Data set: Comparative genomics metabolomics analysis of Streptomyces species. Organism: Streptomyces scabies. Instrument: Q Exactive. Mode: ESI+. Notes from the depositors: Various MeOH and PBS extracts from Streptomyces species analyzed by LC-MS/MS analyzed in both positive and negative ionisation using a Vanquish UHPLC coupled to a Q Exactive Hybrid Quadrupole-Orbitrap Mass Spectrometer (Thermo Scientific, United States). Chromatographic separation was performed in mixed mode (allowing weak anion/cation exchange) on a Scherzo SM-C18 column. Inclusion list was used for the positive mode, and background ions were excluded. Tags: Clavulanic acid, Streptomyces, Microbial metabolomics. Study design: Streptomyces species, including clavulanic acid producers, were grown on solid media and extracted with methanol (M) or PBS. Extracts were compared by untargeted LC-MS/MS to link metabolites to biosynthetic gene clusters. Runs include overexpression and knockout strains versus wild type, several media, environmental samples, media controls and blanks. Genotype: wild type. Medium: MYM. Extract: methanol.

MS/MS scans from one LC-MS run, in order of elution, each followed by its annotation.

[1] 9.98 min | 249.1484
79.055|4 "C6H7+"
81.070|4 "C6H9+"
83.050|10 "C5H7O+"
83.086|5 "C6H11+"
91.055|5 "C7H7+"
93.070|8 "C7H9+"
95.086|5 "C7H11+"
97.065|8 "C6H9O+"
97.102|4 "C7H13+"
105.070|9 "C8H9+"
107.086|7 "C8H11+"
111.044|6 "C6H7O2+"
119.086|10 "C9H11+"
121.101|5 "C9H13+"
131.086|3 "C10H11+"
133.065|3 "C9H9O+"
133.101|5 "C10H13+"
135.080|4 "C9H11O+"
139.112|21 "C9H15O+"
143.085|6 "C11H11+"
145.101|7 "C11H13+"
147.080|5 "C10H11O+"
157.101|4 "C12H13+ (loss of C3H8O3)"
161.096|6 "C11H13O+ (loss of C4H8O2)"
163.112|8 "C11H15O+ (loss of C4H6O2)"
173.096|3 "C12H13O+ (loss of C3H8O2)"
175.112|3 "C12H15O+ (loss of C3H6O2)"
175.148|3 "C13H19+ (loss of C2H2O3)"
185.132|9 "C14H17+ (loss of CH2O2 + H2O)"
189.091|4 "C12H13O2+ (loss of C3H8O)"
189.127|4 "C13H17O+ (loss of C2H4O2)"
190.032|15
203.143|12 "C14H19O+ (loss of CH2O2)"
213.127|7 "C15H17O+ (loss of 2 H2O)"
231.138|22 "C15H19O2+ (loss of H2O)"
249.148|100 "C15H21O3+ precursor"
Best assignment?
Composition C15H21O3+; not identified further. Confidence 1.00.

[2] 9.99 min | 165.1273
71.050|2
79.055|11 "C6H7+ (loss of C5H10O)"
81.070|29 "C6H9+ (loss of C5H8O)"
83.050|3
91.055|17 "C7H7+ (loss of C4H10O)"
93.070|36 "C7H9+ (loss of C4H8O)"
95.050|10 "C6H7O+ (loss of C5H10)"
95.086|37 "C7H11+ (loss of C4H6O)"
105.070|32 "C8H9+ (loss of C3H8O)"
107.086|68 "C8H11+ (loss of C3H6O)"
109.065|34 "C7H9O+ (loss of C4H8)"
109.101|30 "C8H13+ (loss of C3H4O)"
111.081|8 "C7H11O+ (loss of C4H6)"
112.040|5
117.070|2
119.086|34 "C9H11+ (loss of C2H6O)"
121.101|15 "C9H13+ (loss of C2H4O)"
123.081|27 "C8H11O+ (loss of C3H6)"
123.117|12 "C9H15+ (loss of C2H2O)"
137.096|12 "C9H13O+ (loss of C2H4)"
137.132|8 "C10H17+ (loss of CO)"
140.034|9
147.080|3
147.117|37 "C11H15+ (loss of H2O)"
165.127|100 "C11H17O+ precursor"
What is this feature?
Composition C11H17O+; not identified further. Likely class: Organooxygen compounds. Confidence 1.00.

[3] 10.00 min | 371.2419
71.050|16 "C4H7O+"
81.070|21 "C6H9+"
93.070|19 "C7H9+"
95.086|23 "C7H11+"
105.070|21 "C8H9+"
107.086|30 "C8H11+"
109.102|20 "C8H13+"
119.086|36 "C9H11+"
121.101|31 "C9H13+"
123.081|31 "C8H11O+"
125.096|19 "C8H13O+"
127.112|85 "C8H15O+"
133.101|21 "C10H13+"
135.081|30 "C9H11O+"
137.096|13 "C9H13O+"
145.101|21 "C11H13+"
147.080|34 "C10H11O+"
147.117|19 "C11H15+"
153.091|16 "C9H13O2+"
155.107|34 "C9H15O2+"
159.080|13 "C11H11O+"
161.096|15 "C11H13O+"
163.112|16 "C11H15O+"
165.127|42 "C11H17O+"
185.132|15 "C14H17+"
193.159|21 "C13H21O+"
203.143|16 "C14H19O+"
213.127|23
219.138|14
221.154|24 "C14H21O2+"
231.138|21
237.148|13 "C14H21O3+"
249.148|46
299.200|65 "C20H27O2+ (loss of H8O4)"
317.211|100 "C20H29O3+ (loss of 3 H2O)"
335.221|29 "C20H31O4+ (loss of 2 H2O)"
Which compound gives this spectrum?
Likely formula C20H34O6 ([M+H]+, ion C20H35O6+). Confidence 0.94.

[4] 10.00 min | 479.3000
81.070|15 "C6H9+"
93.070|29 "C7H9+"
95.050|100 "C6H7O+"
95.086|34 "C7H11+"
97.065|47 "C6H9O+"
105.070|20 "C8H9+"
107.086|36 "C8H11+"
109.065|18 "C7H9O+"
109.101|37 "C8H13+"
111.081|22 "C7H11O+"
113.060|37 "C6H9O2+"
113.096|10 "C7H13O+"
119.086|24 "C9H11+"
121.065|10 "C8H9O+"
121.101|23 "C9H13+"
123.080|13 "C8H11O+"
131.085|14 "C10H11+"
133.101|19 "C10H13+"
135.080|27 "C9H11O+"
137.096|14 "C9H13O+"
145.101|19 "C11H13+"
149.096|20 "C10H13O+"
151.073|16
153.091|13 "C9H13O2+"
157.086|51 "C8H13O3+"
159.080|12 "C11H11O+"
159.117|14 "C12H15+"
161.096|14 "C11H13O+"
173.096|13 "C12H13O+"
175.112|12 "C12H15O+"
177.127|10 "C12H17O+"
191.107|11 "C12H15O2+"
195.138|11 "C12H19O2+"
209.117|16 "C12H17O3+"
361.201|16 "C21H29O5+"
479.299|26 "C27H43O7+ precursor"
Annotation?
Composition C27H43O7+; not identified further. Confidence 1.00.

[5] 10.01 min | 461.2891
79.055|18 "C6H7+"
81.070|39 "C6H9+"
91.055|24 "C7H7+"
93.070|55 "C7H9+"
95.050|45 "C6H7O+"
95.086|68 "C7H11+"
97.065|44 "C6H9O+"
105.070|32 "C8H9+"
107.086|100 "C8H11+"
109.065|60 "C7H9O+"
109.102|66 "C8H13+"
111.081|50 "C7H11O+"
119.086|60 "C9H11+"
121.101|43 "C9H13+"
123.081|31 "C8H11O+"
131.086|20 "C10H11+"
133.101|32 "C10H13+"
135.080|69 "C9H11O+"
137.096|39 "C9H13O+"
145.101|30 "C11H13+"
147.080|18 "C10H11O+"
147.117|19 "C11H15+"
149.096|31 "C10H13O+"
157.087|54 "C8H13O3+"
157.102|18 "C12H13+"
159.117|29 "C12H15+"
161.096|27 "C11H13O+"
163.112|20 "C11H15O+"
173.096|18 "C12H13O+"
173.132|18 "C13H17+"
175.112|19 "C12H15O+"
183.103|23 "C10H15O3+"
261.148|22 "C16H21O3+"
279.158|33
307.191|20 "C18H27O4+"
461.291|58 "C27H41O6+ precursor"
What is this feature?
Composition C27H41O6+; not identified further. Confidence 0.96.

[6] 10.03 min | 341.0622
70.066|12 "C4H8N+"
70.996|23 "C3H3S+"
73.011|4 "C3H5S+"
82.066|11 "C5H8N+"
88.022|4 "C3H6NS+"
90.038|5 "C3H8NS+"
94.066|12 "C6H8N+"
95.073|8
97.011|5 "C5H5S+"
99.027|5 "C5H7S+"
100.022|17 "C4H6NS+"
120.045|6 "C7H6NO+"
128.053|79 "C6H10NS+"
136.039|13 "C7H6NO2+"
144.048|8 "C6H10NOS+"
146.027|67 "C5H8NO2S+"
153.000|5 "C7H5O2S+"
153.127|7
172.043|93 "C7H10NO2S+"
178.032|7 "C9H8NOS+"
190.032|60 "C10H8NOS+"
191.040|18 "C10H9NOS+•"
192.048|24 "C10H10NOS+"
196.043|12 "C9H10NO2S+"
206.027|66 "C10H8NO2S+"
208.042|3
222.004|94 "C10H8NOS2+"
223.012|3
240.014|4
276.014|4
279.062|7 "C13H15N2OS2+ (loss of CH2O3)"
341.062|100 "C14H17N2O4S2+ precursor"
What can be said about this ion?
Likely formula C14H16N2O4S2 ([M+H]+, ion C14H17N2O4S2+). Likely class: Carboxylic acids and derivatives. Confidence 0.98.

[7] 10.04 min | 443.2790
79.055|13 "C6H7+"
81.070|19 "C6H9+"
91.055|22 "C7H7+"
93.070|29 "C7H9+"
95.050|11 "C6H7O+"
95.086|34 "C7H11+"
97.065|29 "C6H9O+"
105.070|28 "C8H9+"
107.086|82 "C8H11+"
109.065|24 "C7H9O+"
109.102|24 "C8H13+"
111.081|25 "C7H11O+"
119.086|32 "C9H11+"
121.101|24 "C9H13+"
123.081|21 "C8H11O+"
131.086|13 "C10H11+"
133.101|27 "C10H13+"
135.080|100 "C9H11O+"
137.096|13 "C9H13O+"
143.085|9 "C11H11+"
145.101|18 "C11H13+"
147.117|18 "C11H15+"
149.096|11 "C10H13O+"
157.086|36 "C8H13O3+"
157.101|15 "C12H13+"
159.117|14 "C12H15+"
161.096|15 "C11H13O+"
163.112|11 "C11H15O+"
171.117|12 "C13H15+"
173.132|13 "C13H17+"
175.112|10 "C12H15O+"
185.132|9 "C14H17+"
261.147|9
271.169|22 "C18H23O2+"
279.158|11
443.281|32 "C27H39O5+ precursor"
Best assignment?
Composition C27H39O5+; not identified further. Confidence 1.00.

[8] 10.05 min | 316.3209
70.066|7
71.086|4 "C5H11+"
85.102|3 "C6H13+"
88.076|19
106.087|27
256.263|3 "C16H34NO+ (loss of C3H8O)"
298.310|1 "C19H40NO+ (loss of H2O)"
316.321|100 "C19H42NO2+ precursor"
Identity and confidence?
Composition C19H42NO2+; not identified further. Confidence 1.00.

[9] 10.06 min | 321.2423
71.050|15 "C4H7O+"
81.070|40 "C6H9+"
91.055|9 "C7H7+"
93.070|25 "C7H9+"
95.086|20 "C7H11+"
97.065|11 "C6H9O+"
99.081|17 "C6H11O+"
105.070|26 "C8H9+"
107.086|34 "C8H11+"
109.065|30 "C7H9O+"
109.102|24 "C8H13+"
119.086|20 "C9H11+"
120.081|10
121.101|12 "C9H13+"
123.081|14 "C8H11O+"
123.117|18 "C9H15+"
125.096|33 "C8H13O+"
127.112|39 "C8H15O+"
133.101|42 "C10H13+"
135.117|9 "C10H15+"
141.091|26 "C8H13O2+"
145.101|17 "C11H13+"
147.117|17 "C11H15+"
151.112|100 "C10H15O+"
155.107|15 "C9H15O2+"
157.101|10 "C12H13+"
159.117|9 "C12H15+"
163.112|20 "C11H15O+"
165.127|26 "C11H17O+"
183.138|16 "C11H19O2+"
193.159|39 "C13H21O+"
199.148|19
217.159|10 "C15H21O+"
221.154|42 "C14H21O2+"
285.221|10 "C20H29O+ (loss of 2 H2O)"
303.232|27 "C20H31O2+ (loss of H2O)"
What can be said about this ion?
Composition C20H33O3+; not identified further. Confidence 1.00.

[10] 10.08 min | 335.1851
81.070|29 "C6H9+"
91.055|24 "C7H7+"
93.070|39 "C7H9+"
95.050|69 "C6H7O+"
95.086|49 "C7H11+"
105.070|41 "C8H9+"
107.086|64 "C8H11+"
109.065|30 "C7H9O+"
111.044|26 "C6H7O2+"
113.060|34 "C6H9O2+"
119.086|55 "C9H11+"
121.065|24 "C8H9O+"
121.101|29 "C9H13+"
123.081|50 "C8H11O+"
127.112|44 "C8H15O+"
133.101|37 "C10H13+"
135.080|75 "C9H11O+"
145.101|32 "C11H13+"
147.080|42 "C10H11O+"
149.096|35 "C10H13O+"
157.101|24 "C12H13+"
161.096|73 "C11H13O+"
165.127|23 "C11H17O+"
171.117|22 "C13H15+"
235.132|100 "C14H19O3+"
249.148|31 "C15H21O3+ (loss of C4H6O2)"
253.158|26 "C18H21O+ (loss of CH6O4)"
261.148|78 "C16H21O3+ (loss of C3H6O2)"
271.169|32 "C18H23O2+ (loss of CH2O2 + H2O)"
273.185|32 "C18H25O2+ (loss of CH2O3)"
289.180|44 "C18H25O3+ (loss of CH2O2)"
299.164|38 "C19H23O3+ (loss of 2 H2O)"
299.200|26
317.174|89 "C19H25O4+ (loss of H2O)"
317.211|38
335.183|47 "C19H27O5+ precursor"
Identity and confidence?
Composition C19H27O5+; not identified further. Confidence 0.99.

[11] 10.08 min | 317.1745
81.070|13 "C6H9+"
91.055|12 "C7H7+"
93.070|21 "C7H9+"
95.050|35 "C6H7O+"
95.086|18 "C7H11+"
97.065|10 "C6H9O+"
105.070|16 "C8H9+"
107.085|17 "C8H11+"
109.065|13 "C7H9O+"
113.060|18 "C6H9O2+"
119.086|21 "C9H11+"
121.101|10 "C9H13+"
123.080|20 "C8H11O+"
127.112|13 "C8H15O+"
131.086|13 "C10H11+"
133.101|17 "C10H13+"
135.080|22 "C9H11O+"
143.085|14 "C11H11+"
145.101|18 "C11H13+"
147.080|14 "C10H11O+"
149.096|10 "C10H13O+"
157.101|16 "C12H13+"
159.080|10 "C11H11O+"
161.096|23 "C11H13O+"
169.101|10 "C13H13+"
171.117|12 "C13H15+"
186.055|20
189.091|12 "C12H13O2+"
197.132|12 "C15H17+"
200.070|16
253.158|19 "C18H21O+ (loss of CH2O2 + H2O)"
271.169|18 "C18H23O2+ (loss of CH2O2)"
281.154|15 "C19H21O2+ (loss of 2 H2O)"
299.165|27 "C19H23O3+ (loss of H2O)"
299.201|12
317.175|100 "C19H25O4+ precursor"
Which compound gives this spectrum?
Composition C19H25O4+; not identified further. Confidence 1.00.

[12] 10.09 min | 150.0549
79.055|20 "C6H7+ (loss of C2HNO2)"
81.070|26
82.066|25
82.074|19
83.050|23 "C5H7O+ (loss of C3HNO)"
88.005|26
91.055|18 "C7H7+ (loss of CHNO2)"
93.058|100 "C6H7N+•"
93.070|18
94.074|10
95.050|25 "C6H7O+ (loss of C2HNO)"
95.086|31
96.045|33 "C5H6NO+ (loss of C3H2O)"
96.081|12
96.089|50
97.010|17
106.065|17 "C7H8N+ (loss of CO2)"
106.074|12
107.050|58 "C7H7O+ (loss of HNCO)"
107.086|28
108.081|8
109.065|7
109.101|36
110.060|73
110.097|13
110.105|35
120.045|63 "C7H6NO+ (loss of CH2O)"
121.048|18
124.022|10
124.076|16
124.084|8
134.060|54
134.105|7
135.044|18
135.080|25
137.047|9
What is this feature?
Composition C8H8NO2+; not identified further. Confidence 0.97.
